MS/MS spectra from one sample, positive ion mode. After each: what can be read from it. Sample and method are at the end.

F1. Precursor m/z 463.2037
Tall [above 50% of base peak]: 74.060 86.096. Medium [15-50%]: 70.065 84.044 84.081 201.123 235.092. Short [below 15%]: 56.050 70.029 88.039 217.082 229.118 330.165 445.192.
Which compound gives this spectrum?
C18H31N4O10+; most likely C18H30N4O10 as [M+H]+. No structure assigned. Class: Polypeptides. RT 2.9 min.
Peak assignments: 445.192 C18H29N4O9+ | 330.165 C14H24N3O6+ | 235.092 C8H15N2O6+ | 229.118 C10H17N2O4+ | 217.082 C8H13N2O5+ | 201.123 C9H17N2O3+ | 88.039 C3H6NO2+ | 86.096 C5H12N+ | 84.081 C5H10N+ | 84.044 C4H6NO+ | 74.060 C3H8NO+ | 70.065 C4H8N+ | 70.029 C3H4NO+ | 56.050 C3H6N+
Ranked candidates for C18H30N4O10 [M+H]+: 0.12 Asp-Leu-Thr-Asp, CC(C)CC(NC(=O)C(N)CC(=O)O)C(=O)NC(C(=O)NC(CC(=O)O)C(=O)O)C(C)O | 0.09 CC(C)CC(N)C(=O)NC(CC(=O)O)C(=O)NC(C(=O)NC(CC(=O)O)C(=O)O)C(C)O (in silico) | 0.79 not listed

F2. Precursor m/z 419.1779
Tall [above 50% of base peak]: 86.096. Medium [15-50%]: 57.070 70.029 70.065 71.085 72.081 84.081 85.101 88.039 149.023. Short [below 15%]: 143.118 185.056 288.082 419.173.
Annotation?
C16H27N4O9+; most likely C16H26N4O9 as [M+H]+. No structure assigned. Class: Polypeptides. RT 2.9 min.
Peak assignments: 419.173 C16H27N4O9+ precursor | 288.082 C10H14N3O7+ | 185.056 C7H9N2O4+ | 149.023 C8H5O3+ | 143.118 C7H15N2O+ | 88.039 C3H6NO2+ | 86.096 C5H12N+ | 85.101 C6H13+ | 84.081 C5H10N+ | 72.081 C4H10N+ | 71.085 C5H11+ | 70.065 C4H8N+ | 70.029 C3H4NO+ | 57.070 C4H9+

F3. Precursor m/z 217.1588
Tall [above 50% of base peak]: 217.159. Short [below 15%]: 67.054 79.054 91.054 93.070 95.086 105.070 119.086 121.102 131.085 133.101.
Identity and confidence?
The ion is C15H21O+. RT 6.0 min.
Peak assignments: 217.159 C15H21O+ precursor | 133.101 C10H13+ | 131.085 C10H11+ | 121.102 C9H13+ | 119.086 C9H11+ | 105.070 C8H9+ | 95.086 C7H11+ | 93.070 C7H9+ | 91.054 C7H7+ | 79.054 C6H7+ | 67.054 C5H7+

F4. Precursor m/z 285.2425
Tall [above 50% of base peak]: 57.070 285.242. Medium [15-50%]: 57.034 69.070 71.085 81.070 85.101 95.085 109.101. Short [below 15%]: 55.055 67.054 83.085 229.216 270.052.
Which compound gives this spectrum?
The ion is C17H33O3+. Class: Glycerolipids. RT 6.7 min.
Peak assignments: 285.242 C17H33O3+ precursor | 229.216 C14H29O2+ | 109.101 C8H13+ | 95.085 C7H11+ | 85.101 C6H13+ | 83.085 C6H11+ | 81.070 C6H9+ | 71.085 C5H11+ | 69.070 C5H9+ | 67.054 C5H7+ | 57.070 C4H9+ | 57.034 C3H5O+ | 55.055 C4H7+

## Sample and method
Sample origin: Mus musculus
Mass spectrometer: Q Exactive
Method: Q Exactive
Strain: C57BL/6J
Material: feces
Dataset: Hyperglycemic Gut Antibiotic Resilience
Accession: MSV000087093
